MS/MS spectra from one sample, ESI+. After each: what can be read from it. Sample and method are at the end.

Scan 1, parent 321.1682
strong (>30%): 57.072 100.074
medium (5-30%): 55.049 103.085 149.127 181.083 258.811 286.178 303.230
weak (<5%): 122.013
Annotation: Unknown. RT 27.3 min.

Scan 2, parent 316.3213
strong (>30%): 316.320 [precursor]
medium (5-30%): 57.071 [C4H9+] 70.066 [C4H8N+] 88.074 [C4H10NO+] 106.085 [C4H12NO2+] 298.309 [C19H40NO+ (H2O lost)]
weak (<5%): 71.088 85.099 106.130 171.142 254.288 272.289
Annotation: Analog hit: Lauryldiethanolamine | CCCCCCCCCCCCN(CCO)CCO | [M+H]+ | delta +42.0470 | +C3H6. That gives C19H41NO2 ([M+H]+). The scaffold is a hypothesis. RT 27.0 min.

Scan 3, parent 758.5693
strong (>30%): 124.998 184.072 [C5H15NO4P+]
medium (5-30%): 60.076 83.081 86.095 98.981
Annotation: PC 34:2, C42H80NO8P, [M+H]+; phosphatidylcholine by its class-specific fragments. RT 29.3 min.

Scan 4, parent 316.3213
strong (>30%): 316.320 [precursor]
medium (5-30%): 57.071 [C4H9+] 62.056 71.087 88.074 102.091 106.086 298.308 [C19H40NO+ (H2O lost)]
weak (<5%): 69.070 [C5H9+] 70.064 84.079 85.095 255.227 272.295 [C17H38NO+ (C2H4O lost)]
Annotation: Ion formula C19H42NO2+; adduct and structure open. RT 26.8 min.

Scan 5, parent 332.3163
strong (>30%): 57.069 [C4H9+] 58.063 74.060 [C3H8NO+] 118.086 [C5H12NO2+] 122.079 284.295 [C18H38NO+ (CH4O2 lost)]
medium (5-30%): 56.047 67.050 71.084 85.100 [C6H13+] 86.058 [C4H8NO+] 88.072 93.071 270.279 [C17H36NO+ (C2H6O2 lost)] 314.310
Annotation: Ion formula C19H42NO3+; adduct and structure open. Likely class: Organonitrogen compounds. RT 26.8 min.
Chance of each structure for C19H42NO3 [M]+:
CCCCCCCCCCCCCCC[N+](O)(CCO)CCO (in silico) 0.14
other 0.86

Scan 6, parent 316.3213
strong (>30%): 106.086 316.320 [precursor]
medium (5-30%): 57.069 [C4H9+] 71.084 [C5H11+] 88.075
weak (<5%): 85.097 107.077 246.985 255.230 255.882 298.317
Annotation: Ion formula C19H42NO2+; adduct and structure open. RT 26.6 min.

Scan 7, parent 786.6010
strong (>30%): 184.072 [C5H15NO4P+]
medium (5-30%): 60.079 86.095 [C5H12N+] 124.996
weak (<5%): 98.987 258.105
Annotation: phosphatidylcholine; PC 36:2; C44H84NO8P; [M+H]+. RT 26.9 min.

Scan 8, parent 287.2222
strong (>30%): 69.069 [C5H9+] 111.116 [C8H15+ (C8H16O4 lost)]
medium (5-30%): 55.054 [C4H7+] 57.072 71.048 [C4H7O+ (*C(=O)C(C)C)] 83.086 [C6H11+]
weak (<5%): 71.087
Annotation: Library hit: 2,2,4-Trimethyl-1,3-pentadienol diisobutyrate; C16H30O4; [M+H]+; CC(C)(COC(=O)C(C)C)C(OC(=O)C(C)C)C(C)C. Belongs to Organic acids and derivatives > Carboxylic acids and derivatives. RT 28.0 min.

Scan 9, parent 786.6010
strong (>30%): 184.073 [C5H15NO4P+]
medium (5-30%): 86.097 [C5H12N+] 124.999 [C2H6O4P+]
weak (<5%): 57.067 60.079 104.103
Annotation: Level 3: PC 36:2 | C44H84NO8P | [M+H]+. RT 29.0 min.

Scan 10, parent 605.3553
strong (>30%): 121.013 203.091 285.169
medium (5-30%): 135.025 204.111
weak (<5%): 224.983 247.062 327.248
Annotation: Unknown. RT 27.2 min.

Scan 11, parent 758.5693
strong (>30%): 86.097 [C5H12N+] 184.074
medium (5-30%): 124.999 [C2H6O4P+]
weak (<5%): 143.933
Annotation: PC 34:2, C42H80NO8P, [M+H]+; phosphatidylcholine by its class-specific fragments. Sum composition; the individual chains are not resolved. RT 27.9 min.

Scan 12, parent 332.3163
strong (>30%): 74.059 [C3H8NO+] 88.076 [C4H10NO+] 284.295 [C18H38NO+ (CH4O2 lost)] 332.316 [precursor]
medium (5-30%): 56.053 57.068 [C4H9+] 58.065 [C3H8N+] 71.084 118.083 122.079 314.301
weak (<5%): 60.989 85.100 284.906
Annotation: Ion formula C19H42NO3+; adduct and structure open. RT 27.0 min.
Chance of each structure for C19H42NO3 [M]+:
CCCCCCCCCCCCCCC[N+](O)(CCO)CCO (in silico) 0.14
other 0.86

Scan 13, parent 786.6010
strong (>30%): 184.071 [C5H15NO4P+]
medium (5-30%): 71.071 86.093 104.103 124.999 [C2H6O4P+] 133.062
weak (<5%): 98.981 319.265 335.233
Annotation: Level 3: PC 36:2 | C44H84NO8P | [M+H]+. Only the total of carbons and double bonds is known. RT 26.6 min.

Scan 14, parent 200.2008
strong (>30%): 200.200 [precursor]
medium (5-30%): 55.050 57.064 72.044 [C3H6NO+ (C9H20 lost)] 74.061 [C3H8NO+ (C9H18 lost)] 102.874 130.121 [C7H16NO+ (C5H10 lost)]
Annotation: C12H26NO+; most likely C12H25NO as [M+H]+. No structure assigned. RT 26.4 min.
Chance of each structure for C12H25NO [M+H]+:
N,2-diethyl-3-methyl-2-propan-2-ylbutanamide, CCNC(=O)C(CC)(C(C)C)C(C)C 0.11
other 0.89

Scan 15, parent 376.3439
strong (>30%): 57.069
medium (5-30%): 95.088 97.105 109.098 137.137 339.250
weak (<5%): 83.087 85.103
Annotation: Unassigned. RT 29.7 min.

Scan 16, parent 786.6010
strong (>30%): 184.071 [C5H15NO4P+]
medium (5-30%): 71.073 86.095 [C5H12N+] 124.999 [C2H6O4P+]
weak (<5%): 104.103 265.244 362.151
Annotation: Level 3: PC 36:2 | C44H84NO8P | [M+H]+. RT 29.4 min.

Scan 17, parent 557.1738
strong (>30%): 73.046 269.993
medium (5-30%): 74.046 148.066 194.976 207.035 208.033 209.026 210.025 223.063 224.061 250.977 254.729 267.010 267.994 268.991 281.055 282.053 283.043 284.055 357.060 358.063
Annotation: No annotation. RT 28.8 min.

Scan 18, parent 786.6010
strong (>30%): 184.073 [C5H15NO4P+]
medium (5-30%): 86.096 [C5H12N+] 124.999 [C2H6O4P+]
weak (<5%): 60.081 166.063
Annotation: PC 36:2, C44H84NO8P, [M+H]+; phosphatidylcholine by its class-specific fragments. Only the total of carbons and double bonds is known. RT 28.1 min.

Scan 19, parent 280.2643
strong (>30%): 55.053 [C4H7+] 69.069 [C5H9+] 71.088 81.069 [C6H9+ (C12H25NO lost)] 83.086 [C6H11+ (C12H23NO lost)] 93.067 95.085 [C7H11+ (C11H23NO lost)] 97.096 109.099 121.101 [C9H13+ (C9H21NO lost)]
medium (5-30%): 57.034 [C3H5O+] 67.056 86.062 91.055 99.075 111.111 119.084 126.123 135.115 [C10H15+ (C8H19NO lost)] 149.015 161.131 163.152
Annotation: Ion formula C18H34NO+; adduct and structure open. RT 28.4 min.

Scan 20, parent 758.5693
strong (>30%): 184.073 [C5H15NO4P+]
medium (5-30%): 86.094 124.997
weak (<5%): 60.077 71.079 104.106 166.062
Annotation: Lipid: PC 34:2 (C42H80NO8P, [M+H]+). RT 28.1 min.

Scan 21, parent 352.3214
strong (>30%): 57.070 [C4H9+] 67.060 81.069 [C6H9+] 95.084 [C7H11+] 109.100 [C8H13+]
medium (5-30%): 55.014 57.033 [C3H5O+] 69.068 79.053 [C6H7+] 83.044 83.087 93.068 111.077 119.087 123.076 123.113 133.096 137.127 169.156 179.142 [C12H19O+ (C10H23NO lost)] 207.176 335.289
Annotation: Ion formula C22H42NO2+; adduct and structure open. RT 28.5 min.

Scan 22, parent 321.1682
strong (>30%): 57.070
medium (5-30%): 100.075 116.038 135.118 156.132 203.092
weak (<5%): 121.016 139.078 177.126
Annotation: Unknown. RT 27.3 min.

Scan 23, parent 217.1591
strong (>30%): 129.070 [C10H9+ (C5H12O lost)]
medium (5-30%): 55.017 [C3H3O+ (C12H18 lost)] 55.055 [C4H7+ (C11H14O lost)] 70.070 83.085 [C6H11+ (C9H10O lost)] 91.054 [C7H7+ (C8H14O lost)] 95.083 103.054 [C8H7+ (C7H14O lost)] 128.054 131.086 143.083
Annotation: Ion formula C15H21O+; adduct and structure open. RT 27.8 min.

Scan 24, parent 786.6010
strong (>30%): 184.073 [C5H15NO4P+]
medium (5-30%): 86.098 125.000 [C2H6O4P+]
weak (<5%): 60.083 83.084 87.096 185.078
Annotation: [M+H]+ of PC 36:2, C44H84NO8P (rule-based lipid annotation). Sum composition; the individual chains are not resolved. RT 29.0 min.

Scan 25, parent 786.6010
strong (>30%): 184.073
medium (5-30%): 56.049 [C3H6N+] 86.096 [C5H12N+] 124.999 [C2H6O4P+]
weak (<5%): 60.081 87.093
Annotation: PC 36:2, C44H84NO8P, [M+H]+; phosphatidylcholine by its class-specific fragments. RT 27.9 min.

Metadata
Organism or sample type: Vibrio cholerae
Acquired on: 6530A Q-TOF LC/MS
Study design: Untargeted metabolomics of Vibrio cholerae grown as planktonic cells or biofilm and exposed to a sublethal dose of silver nanoparticles or left unexposed. The design has four groups (growth mode by AgNP exposure) to test whether the metabolic response depends on growth mode.
Strain: O1 El Tor A1552 smooth variant
Medium: Lysogeny Broth
Project: Vibrio cholerae in planktonic and biofilm growth modes exposed to Ag nanoparticles
